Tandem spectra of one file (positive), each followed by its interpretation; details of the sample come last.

{"spectrum": 1, "precursorMz": 342.1388, "charge": "1+", "mzs": [85.029, 97.029, 127.039, 144.066, 145.049, 162.076, 174.076, 240.086, 283.019, 288.107, 306.118, 307.122, 324.129, 342.140], "intensities": [32, 13, 14, 13, 17, 26, 16, 16, 9, 32, 100, 9, 32, 25], "ion": ["C4H5O2+", "C5H5O2+", "C6H7O3+", "C6H10NO3+", "C6H9O4+", "C6H12NO4+", "C7H12NO4+", "C11H14NO5+", "", "C12H18NO7+", "C12H20NO8+", "", "C12H22NO9+", "C12H24NO10+ (precursor)"]}
Assignment: C12H24NO10+; most likely C12H23NO10 as [M+H]+. No structure assigned. (p = 0.97). RT = 0.2 min

{"spectrum": 2, "precursorMz": 543.1312, "charge": "1+", "mzs": [84.087, 140.134, 200.953, 200.974, 363.070, 365.106, 381.080, 382.086, 485.302, 486.310, 543.132], "intensities": [1, 1, 3, 1, 4, 4, 23, 1, 6, 2, 100], "ion": ["", "", "", "", "C15H16NaO9+", "C12H22NaO11+", "C15H18NaO10+", "", "", "", "C21H28NaO15+ (precursor)"]}
Assignment: C21H28NaO15+; most likely C21H28O15 as [M+Na]+. No structure assigned. (p = 0.91). RT = 0.3 min

{"spectrum": 3, "precursorMz": 244.0788, "charge": "1+", "mzs": [70.065, 84.081, 101.107, 116.071, 129.102, 130.050, 147.076, 147.113, 153.102, 185.029, 203.053, 226.069, 227.103, 244.079], "intensities": [47, 100, 11, 11, 12, 7, 17, 10, 7, 6, 83, 18, 6, 83], "ion": ["C4H8N+", "C5H10N+", "", "C5H10NO2+", "", "C5H8NO3+", "", "", "", "", "C6H12NaO6+", "C8H13NNaO5+", "", "C8H15NNaO6+ (precursor)"]}
Assignment: C8H15NNaO6+; most likely C8H15NO6 as [M+Na]+. No structure assigned. (p = 0.97). RT = 0.3 min.
Possible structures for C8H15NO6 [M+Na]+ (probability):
- N-Acetyl-D-Mannosamine, CC(=O)NC(C=O)C(O)C(O)C(O)CO (0.15)
- N-acetylglucosamine, CC(=O)NC1C(O)OC(CO)C(O)C1O (0.06)
- other (0.79)

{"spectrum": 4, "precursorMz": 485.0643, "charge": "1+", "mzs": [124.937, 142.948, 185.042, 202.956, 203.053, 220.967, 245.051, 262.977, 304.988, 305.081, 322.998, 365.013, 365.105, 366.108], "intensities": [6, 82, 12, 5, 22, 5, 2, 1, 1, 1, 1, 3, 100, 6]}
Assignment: No annotation. RT = 0.3 min

{"spectrum": 5, "precursorMz": 280.1385, "charge": "1+", "mzs": [84.081, 85.028, 97.028, 100.076, 101.060, 112.076, 130.086, 191.039, 196.097, 200.044, 244.118, 262.128, 263.132, 280.139], "intensities": [7, 6, 8, 8, 8, 13, 12, 14, 13, 12, 20, 100, 6, 14], "ion": ["C5H10N+", "C4H5O2+", "C5H5O2+", "C5H10NO+", "C5H9O2+", "C6H10NO+", "C6H12NO2+", "", "C10H14NO3+", "", "C11H18NO5+", "C11H20NO6+", "", "C11H22NO7+ (precursor)"]}
Assignment: C11H22NO7+; most likely C11H21NO7 as [M+H]+. No structure assigned. (p = 0.95). RT = 0.3 min

{"spectrum": 6, "precursorMz": 262.1281, "charge": "1+", "mzs": [72.081, 84.081, 85.029, 97.028, 100.076, 101.060, 112.076, 118.086, 130.086, 142.086, 196.097, 216.123, 244.118, 262.128], "intensities": [9, 17, 11, 13, 14, 14, 21, 13, 19, 8, 22, 15, 35, 100], "ion": ["C4H10N+", "C5H10N+", "C4H5O2+", "C5H5O2+", "C5H10NO+", "C5H9O2+", "C6H10NO+", "C5H12NO2+", "C6H12NO2+", "C7H12NO2+", "C10H14NO3+", "C10H18NO4+", "C11H18NO5+", "C11H20NO6+ (precursor)"]}
Assignment: Composition C11H20NO6+; not identified further. (p = 0.95). RT = 0.3 min

{"spectrum": 7, "precursorMz": 497.2829, "charge": "1+", "mzs": [70.065, 98.060, 112.087, 126.055, 147.076, 157.108, 195.113, 209.140, 237.135, 244.129, 333.203, 341.182, 480.256, 497.283], "intensities": [79, 16, 51, 14, 21, 26, 15, 18, 20, 54, 11, 29, 14, 100], "ion": ["C4H8N+", "C5H8NO+", "C5H10N3+", "C6H8NO2+", "C5H11N2O3+", "C6H13N4O+", "C10H15N2O2+", "C10H17N4O+", "C11H17N4O2+", "C10H18N3O4+", "", "C15H25N4O5+", "C21H34N7O6+", "C21H37N8O6+ (precursor)"]}
Assignment: C21H37N8O6+; most likely C21H36N8O6 as [M+H]+. No structure assigned. (p = 1.00). RT = 0.3 min

{"spectrum": 8, "precursorMz": 149.0709, "charge": "1+", "mzs": [79.054, 84.044, 91.054, 93.070, 102.055, 103.054, 107.049, 108.044, 109.048, 121.065, 122.060, 126.055, 131.049, 149.071], "intensities": [3, 3, 1, 2, 1, 8, 4, 31, 1, 2, 3, 25, 1, 100], "ion": ["C6H7+", "C4H6NO+", "", "C7H9+", "", "", "C7H7O+", "C6H6NO+", "", "", "C7H8NO+", "", "", "C8H9N2O+ (precursor)"]}
Assignment: Composition C8H9N2O+; not identified further. (p = 0.99). RT = 0.5 min

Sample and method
Source: Homo sapiens
Instrument: Q Exactive
Sample metadata: time: 10:00 h; extract: 80% methanol; material: saliva
Title: SEED - Saliva Dataset
MassIVE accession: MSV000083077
